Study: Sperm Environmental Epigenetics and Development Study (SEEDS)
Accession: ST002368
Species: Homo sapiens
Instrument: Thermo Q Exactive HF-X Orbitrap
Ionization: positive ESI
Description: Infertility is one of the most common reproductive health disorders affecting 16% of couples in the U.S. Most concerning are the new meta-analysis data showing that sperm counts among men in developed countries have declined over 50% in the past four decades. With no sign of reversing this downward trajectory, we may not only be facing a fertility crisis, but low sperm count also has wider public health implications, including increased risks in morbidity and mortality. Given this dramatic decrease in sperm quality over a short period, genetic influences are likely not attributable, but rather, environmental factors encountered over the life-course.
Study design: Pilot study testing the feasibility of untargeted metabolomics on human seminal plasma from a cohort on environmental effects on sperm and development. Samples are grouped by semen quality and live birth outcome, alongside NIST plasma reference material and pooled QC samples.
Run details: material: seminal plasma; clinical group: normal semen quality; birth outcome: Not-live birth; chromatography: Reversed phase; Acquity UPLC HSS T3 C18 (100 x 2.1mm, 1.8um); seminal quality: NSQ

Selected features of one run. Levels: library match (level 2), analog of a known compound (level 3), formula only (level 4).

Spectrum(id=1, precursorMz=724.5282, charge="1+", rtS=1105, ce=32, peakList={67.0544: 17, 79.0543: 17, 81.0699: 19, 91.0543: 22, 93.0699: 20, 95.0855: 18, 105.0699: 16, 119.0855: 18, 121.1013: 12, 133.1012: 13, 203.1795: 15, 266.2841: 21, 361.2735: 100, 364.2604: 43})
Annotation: The ion is C41H75NO7P+. Class: Glycerophospholipids. (p = 1.00).
Peaks: 67.0544 C5H7+; 79.0543 C6H7+; 81.0699 C6H9+; 91.0543 C7H7+; 93.0699 C7H9+; 95.0855 C7H11+; 105.0699 C8H9+; 119.0855 C9H11+; 121.1013 C9H13+; 133.1012 C10H13+; 203.1795 C15H23+; 266.2841 C18H36N+; 361.2735 C23H37O3+; 364.2604 C18H39NO4P+

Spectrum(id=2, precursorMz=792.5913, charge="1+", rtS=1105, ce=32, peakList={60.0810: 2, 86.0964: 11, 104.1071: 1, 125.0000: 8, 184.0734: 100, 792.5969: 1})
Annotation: Lipid: PC O-38:6 (C46H82NO7P, [M+H]+).
Peaks: 86.0964 C5H12N+; 125.0000 C2H6O4P+; 184.0734 C5H15NO4P+; 792.5969 precursor

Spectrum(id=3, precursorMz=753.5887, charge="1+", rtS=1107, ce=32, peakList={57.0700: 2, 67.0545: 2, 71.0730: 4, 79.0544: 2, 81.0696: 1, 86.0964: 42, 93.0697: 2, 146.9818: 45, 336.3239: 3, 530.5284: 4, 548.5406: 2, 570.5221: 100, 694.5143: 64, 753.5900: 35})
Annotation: The ion is C41H83N2NaO6P+. Class: Sphingolipids. (p = 0.98).
Peaks: 86.0964 C5H12N+; 146.9818 C2H5NaO4P+; 570.5221 C36H69NNaO2+; 694.5143 C38H74NNaO6P+ loss of C3H9N; 753.5900 precursor

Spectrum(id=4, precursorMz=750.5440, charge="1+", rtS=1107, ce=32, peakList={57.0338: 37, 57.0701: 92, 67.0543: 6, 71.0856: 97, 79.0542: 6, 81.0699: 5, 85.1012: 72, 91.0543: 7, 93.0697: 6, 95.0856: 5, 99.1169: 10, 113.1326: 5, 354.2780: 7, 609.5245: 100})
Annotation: The ion is C43H77NO7P+. Class: Glycerophospholipids. (p = 0.96).
Peaks: 57.0338 C3H5O+; 57.0701 C4H9+; 67.0543 C5H7+; 71.0856 C5H11+; 79.0542 C6H7+; 81.0699 C6H9+; 85.1012 C6H13+; 91.0543 C7H7+; 93.0697 C7H9+; 95.0856 C7H11+; 99.1169 C7H15+; 113.1326 C8H17+; 354.2780 C17H41NO4P+; 609.5245 C41H69O3+

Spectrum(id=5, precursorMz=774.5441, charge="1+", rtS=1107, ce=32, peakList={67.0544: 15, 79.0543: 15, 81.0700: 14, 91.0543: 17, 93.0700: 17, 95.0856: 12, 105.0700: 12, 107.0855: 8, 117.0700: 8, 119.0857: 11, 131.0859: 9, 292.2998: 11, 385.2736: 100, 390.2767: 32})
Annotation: Level 3: C45H76NO7P | [M+H]+ | PE O-40:8 or isomer. Class: ether phosphatidylethanolamine.
Peaks: 91.0543 C7H7+; 93.0700 C7H9+; 95.0856 C7H11+; 105.0700 C8H9+; 107.0855 C8H11+; 117.0700 C9H9+; 119.0857 C9H11+; 131.0859 C10H11+; 292.2998 C20H38N+; 385.2736 C25H37O3+; 390.2767 C20H41NO4P+

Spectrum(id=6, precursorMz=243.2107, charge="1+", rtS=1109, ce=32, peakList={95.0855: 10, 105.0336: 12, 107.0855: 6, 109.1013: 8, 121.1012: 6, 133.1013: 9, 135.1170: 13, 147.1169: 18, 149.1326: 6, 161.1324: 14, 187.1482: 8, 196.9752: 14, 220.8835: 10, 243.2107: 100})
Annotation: The ion is C18H27+. (p = 0.98).
Peaks: 95.0855 C7H11+; 107.0855 C8H11+; 109.1013 C8H13+; 121.1012 C9H13+; 133.1013 C10H13+; 135.1170 C10H15+; 147.1169 C11H15+ loss of C7H12; 149.1326 C11H17+ loss of C7H10; 161.1324 C12H17+ loss of C6H10; 187.1482 C14H19+ loss of C4H8; 243.2107 precursor

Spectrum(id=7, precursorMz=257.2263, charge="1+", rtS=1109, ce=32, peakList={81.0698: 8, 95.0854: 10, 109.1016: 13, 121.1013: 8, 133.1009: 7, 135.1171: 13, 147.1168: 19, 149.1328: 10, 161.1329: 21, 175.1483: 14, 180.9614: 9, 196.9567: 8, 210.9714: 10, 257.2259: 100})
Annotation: The ion is C19H29+. (p = 1.00).
Peaks: 81.0698 C6H9+; 95.0854 C7H11+; 109.1016 C8H13+; 121.1013 C9H13+; 133.1009 C10H13+; 135.1171 C10H15+; 147.1168 C11H15+; 149.1328 C11H17+; 161.1329 C12H17+ loss of C7H12; 175.1483 C13H19+ loss of C6H10; 257.2259 precursor
Ranked candidates: 0.10 Androstane-3,17-diol, CC12CCC3C(CCC4CC(O)CCC43C)C1CCC2O as [M+H-2H2O]+; 0.09 CC12CCCC1C1CC=C3CC(O)CCC3(C)C1CC2 as [M+H-H2O]+; 0.09 CC12CCCC=C1CCC1C2CCC2(C)C(O)CCC12 as [M+H-H2O]+; 0.72 other

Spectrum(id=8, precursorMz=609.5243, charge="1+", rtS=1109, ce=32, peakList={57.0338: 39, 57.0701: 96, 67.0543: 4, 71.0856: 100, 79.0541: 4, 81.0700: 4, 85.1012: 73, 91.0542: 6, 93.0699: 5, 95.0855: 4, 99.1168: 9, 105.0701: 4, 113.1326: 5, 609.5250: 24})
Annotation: Precursor ion composition C41H69O3+; no structure assigned. May be an in-source fragment of 4.
Peaks: 57.0338 C3H5O+; 57.0701 C4H9+; 71.0856 C5H11+; 79.0541 C6H7+; 81.0700 C6H9+; 85.1012 C6H13+; 91.0542 C7H7+; 93.0699 C7H9+; 95.0855 C7H11+; 99.1168 C7H15+; 113.1326 C8H17+; 609.5250 precursor
